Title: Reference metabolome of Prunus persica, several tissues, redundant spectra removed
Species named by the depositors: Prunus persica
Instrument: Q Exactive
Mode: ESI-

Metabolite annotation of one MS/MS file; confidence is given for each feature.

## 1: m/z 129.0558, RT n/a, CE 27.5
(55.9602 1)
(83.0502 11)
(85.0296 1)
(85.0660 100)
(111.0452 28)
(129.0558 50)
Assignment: Ion formula C6H9O3-; adduct and structure open. Estimated probability 1.00.
Fragment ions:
- 83.0502 C5H7O- (loss of CH2O2)
- 85.0660 C5H9O- (loss of CO2)
- 111.0452 C6H7O2- (loss of H2O)
- 129.0558 C6H9O3- precursor

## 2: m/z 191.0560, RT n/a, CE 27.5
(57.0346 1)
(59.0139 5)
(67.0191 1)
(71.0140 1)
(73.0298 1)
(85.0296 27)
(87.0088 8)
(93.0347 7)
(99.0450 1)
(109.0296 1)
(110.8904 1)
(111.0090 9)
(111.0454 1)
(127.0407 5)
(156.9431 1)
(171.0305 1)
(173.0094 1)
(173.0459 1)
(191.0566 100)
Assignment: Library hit: Quinic acid; C7H12O6; [M-H]-; C1C(O)C(O)C(O)CC1(O)C(=O)O.
Fragment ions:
- 59.0139 C2H3O2- acetate or sugar cross-ring ion
- 71.0140 C3H3O2-
- 85.0296 C4H5O2-
- 87.0088 C3H3O3-
- 93.0347 C6H5O- (loss of CH6O5)
- 109.0296 C6H5O2- (loss of CH6O4)
- 111.0454 C6H7O2- (loss of CH4O4)
- 127.0407 C6H7O3- (loss of CH2O2 + H2O)
- 173.0459 C7H9O5- (loss of H2O)
- 191.0566 C7H11O6- precursor

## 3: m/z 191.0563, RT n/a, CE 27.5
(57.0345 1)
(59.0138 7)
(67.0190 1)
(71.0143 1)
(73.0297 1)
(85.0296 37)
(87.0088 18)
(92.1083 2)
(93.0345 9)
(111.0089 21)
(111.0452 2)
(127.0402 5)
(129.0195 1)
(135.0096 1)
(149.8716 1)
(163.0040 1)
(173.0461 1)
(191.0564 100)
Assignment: Level 3: C7H12O6 | [M-H]- | Quinic acid or isomer | O=C(O)C1(O)CC(O)C(O)C(O)C1. Class: Organooxygen compounds.
Fragment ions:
- 59.0138 C2H3O2-
- 71.0143 C3H3O2-
- 85.0296 C4H5O2-
- 87.0088 C3H3O3-
- 93.0345 C6H5O- (loss of CH6O5)
- 111.0452 C6H7O2- (loss of CH4O4)
- 127.0402 C6H7O3- (loss of CH2O2 + H2O)
- 173.0461 C7H9O5- (loss of H2O)
- 191.0564 C7H11O6- precursor

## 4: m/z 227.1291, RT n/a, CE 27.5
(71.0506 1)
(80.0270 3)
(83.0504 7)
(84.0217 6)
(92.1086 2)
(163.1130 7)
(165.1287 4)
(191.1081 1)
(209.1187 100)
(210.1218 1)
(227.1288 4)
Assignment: Ion formula C12H19O4-; adduct and structure open. Estimated probability 1.00.
Fragment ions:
- 83.0504 C5H7O-
- 163.1130 C11H15O- (loss of CH2O2 + H2O)
- 165.1287 C11H17O- (loss of CH2O3)
- 209.1187 C12H17O3- (loss of H2O)
- 227.1288 C12H19O4- precursor

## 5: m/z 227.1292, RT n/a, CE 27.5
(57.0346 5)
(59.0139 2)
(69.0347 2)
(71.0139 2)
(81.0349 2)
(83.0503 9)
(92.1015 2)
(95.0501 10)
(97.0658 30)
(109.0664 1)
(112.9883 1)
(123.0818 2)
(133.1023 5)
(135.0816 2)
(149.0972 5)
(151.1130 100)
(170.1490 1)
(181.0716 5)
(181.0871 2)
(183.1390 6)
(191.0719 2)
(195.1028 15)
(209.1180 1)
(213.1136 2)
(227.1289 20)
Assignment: Ion formula C12H19O4-; adduct and structure open. Estimated probability 0.99.
Fragment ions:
- 57.0346 C3H5O-
- 83.0503 C5H7O-
- 95.0501 C6H7O-
- 97.0658 C6H9O-
- 133.1023 C10H13- (loss of C2H6O4)
- 149.0972 C10H13O- (loss of C2H6O3)
- 151.1130 C10H15O- (loss of C2H4O3)
- 183.1390 C11H19O2- (loss of CO2)
- 195.1028 C11H15O3- (loss of CH4O)
- 227.1289 C12H19O4- precursor

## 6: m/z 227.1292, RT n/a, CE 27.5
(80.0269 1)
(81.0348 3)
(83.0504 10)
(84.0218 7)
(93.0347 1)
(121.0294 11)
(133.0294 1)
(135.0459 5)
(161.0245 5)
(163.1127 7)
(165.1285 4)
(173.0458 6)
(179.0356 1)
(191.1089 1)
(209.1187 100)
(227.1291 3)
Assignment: Ion formula C12H19O4-; adduct and structure open. Estimated probability 1.00.
Fragment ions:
- 83.0504 C5H7O-
- 121.0294 C7H5O2-
- 163.1127 C11H15O- (loss of CH2O2 + H2O)
- 209.1187 C12H17O3- (loss of H2O)
- 227.1291 C12H19O4- precursor

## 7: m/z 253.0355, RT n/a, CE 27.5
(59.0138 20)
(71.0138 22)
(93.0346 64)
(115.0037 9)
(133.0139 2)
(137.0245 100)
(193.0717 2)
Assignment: C11H9O7-; most likely C11H10O7 as [M-H]-. No structure assigned. Class: Benzene and substituted derivatives. Estimated probability 1.00.
Possible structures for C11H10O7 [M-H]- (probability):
- 2-(4-hydroxybenzoyl)oxybutanedioic acid, O=C(O)CC(OC(=O)c1ccc(O)cc1)C(=O)O, p=0.10
- 2-(2-hydroxybenzoyl)oxybutanedioic acid, O=C(O)CC(OC(=O)c1ccccc1O)C(=O)O (in silico), p=0.05
- not listed, p=0.85
Fragment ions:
- 59.0138 C2H3O2-
- 71.0138 C3H3O2-
- 93.0346 C6H5O-
- 115.0037 C4H3O4-
- 137.0245 C7H5O3-

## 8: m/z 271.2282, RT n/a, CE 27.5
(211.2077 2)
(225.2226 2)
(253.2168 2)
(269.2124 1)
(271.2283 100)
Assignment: Ion formula C16H31O3-; adduct and structure open. Estimated probability 1.00.
Fragment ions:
- 211.2077 C14H27O- (loss of C2H4O2)
- 225.2226 C15H29O- (loss of CH2O2)
- 253.2168 C16H29O2- (loss of H2O)
- 271.2283 C16H31O3- precursor

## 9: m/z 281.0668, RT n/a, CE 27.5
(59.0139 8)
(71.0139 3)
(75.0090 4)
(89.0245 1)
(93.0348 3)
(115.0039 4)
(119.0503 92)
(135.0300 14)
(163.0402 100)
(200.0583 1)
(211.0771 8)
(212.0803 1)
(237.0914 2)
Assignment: C13H13O7-; most likely C13H14O7 as [M-H]-. No structure assigned. Estimated probability 0.98.
Possible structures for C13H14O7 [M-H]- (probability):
- O=C(C=Cc1ccc(O)cc1)OC(C(=O)O)C(O)CO (in silico), p=0.06
- O=C(C=Cc1ccc(O)cc1)OC(CO)C(O)C(=O)O (in silico), p=0.05
- O=C(C=Cc1ccc(O)cc1)OCC(O)C(O)C(=O)O (in silico), p=0.04
- not listed, p=0.85
Fragment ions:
- 59.0139 C2H3O2-
- 75.0090 C2H3O3-
- 115.0039 C4H3O4-
- 119.0503 C8H7O-
- 135.0300 C4H7O5-
- 163.0402 C9H7O3-

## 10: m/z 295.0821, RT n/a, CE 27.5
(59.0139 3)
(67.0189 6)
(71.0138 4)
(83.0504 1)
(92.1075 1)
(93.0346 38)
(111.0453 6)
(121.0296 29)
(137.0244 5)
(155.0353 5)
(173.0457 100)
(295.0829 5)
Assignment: Ion formula C14H15O7-; adduct and structure open. Class: Organooxygen compounds. Estimated probability 1.00.
Fragment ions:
- 67.0189 C4H3O-
- 93.0346 C6H5O-
- 111.0453 C6H7O2-
- 121.0296 C7H5O2-
- 137.0244 C7H5O3-
- 155.0353 C7H7O4-
- 173.0457 C7H9O5-
- 295.0829 C14H15O7- precursor

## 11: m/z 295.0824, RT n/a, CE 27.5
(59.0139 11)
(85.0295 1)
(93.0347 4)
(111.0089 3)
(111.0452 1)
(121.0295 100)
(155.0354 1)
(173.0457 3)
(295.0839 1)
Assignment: C14H15O7-; most likely C14H16O7 as [M-H]-. No structure assigned. Estimated probability 0.99.
Possible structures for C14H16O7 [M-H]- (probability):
- 3-benzoyloxy-1,4,5-trihydroxycyclohexane-1-carboxylic acid, O=C(OC1CC(O)(C(=O)O)CC(O)C1O)c1ccccc1 (in silico), p=0.10
- (1,2,3,4-tetrahydroxy-6-oxocyclohexyl)methyl benzoate, O=C(OCC1(O)C(=O)CC(O)C(O)C1O)c1ccccc1, p=0.04
- not listed, p=0.86
Fragment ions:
- 59.0139 C2H3O2-
- 93.0347 C6H5O-
- 121.0295 C7H5O2-
- 295.0839 C14H15O7- precursor

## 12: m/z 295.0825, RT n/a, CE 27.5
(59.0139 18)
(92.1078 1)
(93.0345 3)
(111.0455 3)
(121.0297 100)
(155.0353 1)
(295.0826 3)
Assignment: C14H15O7-; most likely C14H16O7 as [M-H]-. No structure assigned. Estimated probability 0.99.
Possible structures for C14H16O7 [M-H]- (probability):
- 3-benzoyloxy-1,4,5-trihydroxycyclohexane-1-carboxylic acid, O=C(OC1CC(O)(C(=O)O)CC(O)C1O)c1ccccc1 (in silico), p=0.10
- (1,2,3,4-tetrahydroxy-6-oxocyclohexyl)methyl benzoate, O=C(OCC1(O)C(=O)CC(O)C(O)C1O)c1ccccc1, p=0.04
- not listed, p=0.86
Fragment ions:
- 59.0139 C2H3O2-
- 121.0297 C7H5O2-
- 295.0826 C14H15O7- precursor

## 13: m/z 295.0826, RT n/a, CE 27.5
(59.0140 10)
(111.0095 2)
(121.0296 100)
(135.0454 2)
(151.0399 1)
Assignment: C14H15O7-; most likely C14H16O7 as [M-H]-. No structure assigned. Estimated probability 0.85.
Possible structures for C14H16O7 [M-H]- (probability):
- COC1OC(CO)C(O)C(=O)C1OC(=O)c1ccccc1, p=0.06
- (5-acetyloxy-3,4-dihydroxyoxolan-2-yl)methyl benzoate, CC(=O)OC1OC(COC(=O)c2ccccc2)C(O)C1O, p=0.04
- COC1OC(COC(=O)c2ccccc2)C(O)C(=O)C1O, p=0.03
- not listed, p=0.87
Fragment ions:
- 59.0140 C2H3O2-
- 121.0296 C7H5O2-

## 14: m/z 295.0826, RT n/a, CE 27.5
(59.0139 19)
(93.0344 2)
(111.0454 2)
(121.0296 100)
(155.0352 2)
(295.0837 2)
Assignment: C14H15O7-; most likely C14H16O7 as [M-H]-. No structure assigned. Estimated probability 0.99.
Possible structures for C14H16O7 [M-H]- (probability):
- 3-benzoyloxy-1,4,5-trihydroxycyclohexane-1-carboxylic acid, O=C(OC1CC(O)(C(=O)O)CC(O)C1O)c1ccccc1 (in silico), p=0.10
- (1,2,3,4-tetrahydroxy-6-oxocyclohexyl)methyl benzoate, O=C(OCC1(O)C(=O)CC(O)C(O)C1O)c1ccccc1, p=0.04
- not listed, p=0.86
Fragment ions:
- 59.0139 C2H3O2-
- 121.0296 C7H5O2-
- 295.0837 C14H15O7- precursor

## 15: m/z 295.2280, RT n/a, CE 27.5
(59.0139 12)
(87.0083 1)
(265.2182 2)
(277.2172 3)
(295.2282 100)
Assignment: C18H31O3-; most likely C18H32O3 as [M-H]-. No structure assigned. Estimated probability 0.90.
Fragment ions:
- 59.0139 C2H3O2-
- 87.0083 C3H3O3-
- 265.2182 C17H29O2- (loss of CH2O)
- 277.2172 C18H29O2- (loss of H2O)
- 295.2282 C18H31O3- precursor

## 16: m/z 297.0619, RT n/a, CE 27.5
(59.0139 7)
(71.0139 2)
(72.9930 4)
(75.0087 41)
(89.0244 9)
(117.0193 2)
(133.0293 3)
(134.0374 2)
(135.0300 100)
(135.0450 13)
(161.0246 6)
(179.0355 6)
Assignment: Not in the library, but it fragments like 2-[(E)-3-(3,4-dihydroxyphenyl)prop-2-enoyl]oxy-3,4-dihydroxy-2-methylbutanoic acid (CC(OC(=O)C=Cc1ccc(O)c(O)c1)(C(=O)O)C(O)CO) offset by -14.0157 = -CH2. So [M-H]- of C13H14O8. Suggests one CH2 fewer (demethylated form or lower homolog).
Fragment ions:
- 59.0139 C2H3O2-
- 71.0139 C3H3O2-
- 72.9930 C2HO3-
- 75.0087 C2H3O3-
- 89.0244 C3H5O3-
- 133.0293 C8H5O2-
- 135.0300 C4H7O5-
- 135.0450 C8H7O2-
- 161.0246 C9H5O3-
- 179.0355 C9H7O4-

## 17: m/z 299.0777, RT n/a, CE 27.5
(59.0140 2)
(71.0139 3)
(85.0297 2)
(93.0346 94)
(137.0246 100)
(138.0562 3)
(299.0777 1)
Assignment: C13H15O8-; most likely C13H16O8 as [M-H]-. No structure assigned. Class: Organooxygen compounds. Estimated probability 1.00.
Possible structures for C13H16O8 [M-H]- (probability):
- Benzoic acid + 1O, O-Hex, O=C(O)c1ccc(OC2OC(CO)C(O)C(O)C2O)cc1, p=0.15
- not listed, p=0.85
Fragment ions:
- 93.0346 C6H5O-
- 137.0246 C7H5O3-
- 299.0777 C13H15O8- precursor

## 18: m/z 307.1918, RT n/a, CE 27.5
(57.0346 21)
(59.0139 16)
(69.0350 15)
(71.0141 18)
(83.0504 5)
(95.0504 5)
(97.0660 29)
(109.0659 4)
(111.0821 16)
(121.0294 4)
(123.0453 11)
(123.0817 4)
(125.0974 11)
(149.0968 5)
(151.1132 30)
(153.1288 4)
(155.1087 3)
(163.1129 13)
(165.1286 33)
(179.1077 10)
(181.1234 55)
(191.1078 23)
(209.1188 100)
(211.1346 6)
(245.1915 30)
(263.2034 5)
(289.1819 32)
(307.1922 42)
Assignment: Ion formula C18H27O4-; adduct and structure open. Estimated probability 1.00.
Fragment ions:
- 57.0346 C3H5O-
- 59.0139 C2H3O2-
- 69.0350 C4H5O-
- 71.0141 C3H3O2-
- 83.0504 C5H7O-
- 95.0504 C6H7O-
- 97.0660 C6H9O-
- 111.0821 C7H11O-
- 121.0294 C7H5O2-
- 123.0453 C7H7O2-
- 123.0817 C8H11O-
- 125.0974 C8H13O-
- 149.0968 C10H13O-
- 151.1132 C10H15O-
- 163.1129 C11H15O-
- 165.1286 C11H17O-
- 179.1077 C11H15O2-
- 181.1234 C11H17O2-
- 191.1078 C12H15O2-
- 209.1188 C12H17O3- (loss of C6H10O)
- 211.1346 C12H19O3- (loss of C6H8O)
- 245.1915 C17H25O- (loss of CH2O3)
- 289.1819 C18H25O3- (loss of H2O)
- 307.1922 C18H27O4- precursor

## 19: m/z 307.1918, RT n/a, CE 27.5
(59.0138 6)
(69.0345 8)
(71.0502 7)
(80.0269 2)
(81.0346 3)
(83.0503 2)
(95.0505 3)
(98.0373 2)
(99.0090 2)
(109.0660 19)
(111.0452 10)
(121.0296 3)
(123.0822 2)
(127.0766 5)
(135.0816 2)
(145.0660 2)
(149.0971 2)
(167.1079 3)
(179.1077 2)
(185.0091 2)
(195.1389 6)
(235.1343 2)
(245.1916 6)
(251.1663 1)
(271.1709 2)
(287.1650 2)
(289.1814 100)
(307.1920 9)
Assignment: Ion formula C18H27O4-; adduct and structure open. Estimated probability 1.00.
Fragment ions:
- 59.0138 C2H3O2-
- 69.0345 C4H5O-
- 71.0502 C4H7O-
- 109.0660 C7H9O-
- 111.0452 C6H7O2-
- 127.0766 C7H11O2-
- 195.1389 C12H19O2-
- 245.1916 C17H25O- (loss of CH2O3)
- 289.1814 C18H25O3- (loss of H2O)
- 307.1920 C18H27O4- precursor

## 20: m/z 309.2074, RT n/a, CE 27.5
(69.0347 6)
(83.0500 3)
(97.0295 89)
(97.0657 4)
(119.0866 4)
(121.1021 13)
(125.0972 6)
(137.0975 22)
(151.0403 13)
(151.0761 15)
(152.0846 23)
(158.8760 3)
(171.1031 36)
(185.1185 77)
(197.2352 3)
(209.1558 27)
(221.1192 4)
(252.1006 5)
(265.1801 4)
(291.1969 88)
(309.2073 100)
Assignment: Ion formula C18H29O4-; adduct and structure open. Estimated probability 1.00.
Fragment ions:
- 69.0347 C4H5O-
- 97.0295 C5H5O2-
- 97.0657 C6H9O-
- 119.0866 C9H11-
- 121.1021 C9H13-
- 125.0972 C8H13O-
- 137.0975 C9H13O-
- 151.0403 C8H7O3-
- 151.0761 C9H11O2-
- 152.0846 C9H12O2-•
- 171.1031 C9H15O3-
- 185.1185 C10H17O3-
- 209.1558 C13H21O2-
- 221.1192 C13H17O3- (loss of C5H12O)
- 291.1969 C18H27O3- (loss of H2O)
- 309.2073 C18H29O4- precursor

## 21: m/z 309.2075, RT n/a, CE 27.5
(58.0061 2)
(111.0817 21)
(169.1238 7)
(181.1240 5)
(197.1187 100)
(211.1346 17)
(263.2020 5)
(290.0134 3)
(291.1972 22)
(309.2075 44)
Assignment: Ion formula C18H29O4-; adduct and structure open. Estimated probability 1.00.
Fragment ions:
- 111.0817 C7H11O-
- 169.1238 C10H17O2-
- 181.1240 C11H17O2-
- 197.1187 C11H17O3-
- 211.1346 C12H19O3- (loss of C6H10O)
- 263.2020 C17H27O2- (loss of CH2O2)
- 291.1972 C18H27O3- (loss of H2O)
- 309.2075 C18H29O4- precursor

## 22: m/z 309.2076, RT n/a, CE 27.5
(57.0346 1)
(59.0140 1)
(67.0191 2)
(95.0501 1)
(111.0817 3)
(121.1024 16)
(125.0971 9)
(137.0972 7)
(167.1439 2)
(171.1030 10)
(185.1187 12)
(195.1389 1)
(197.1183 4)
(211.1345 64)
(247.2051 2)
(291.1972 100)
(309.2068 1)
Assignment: Ion formula C18H29O4-; adduct and structure open. Class: Fatty Acyls. Estimated probability 1.00.
Fragment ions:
- 121.1024 C9H13-
- 125.0971 C8H13O-
- 137.0972 C9H13O-
- 171.1030 C9H15O3-
- 185.1187 C10H17O3-
- 211.1345 C12H19O3- (loss of C6H10O)
- 291.1972 C18H27O3- (loss of H2O)
- 309.2068 C18H29O4- precursor
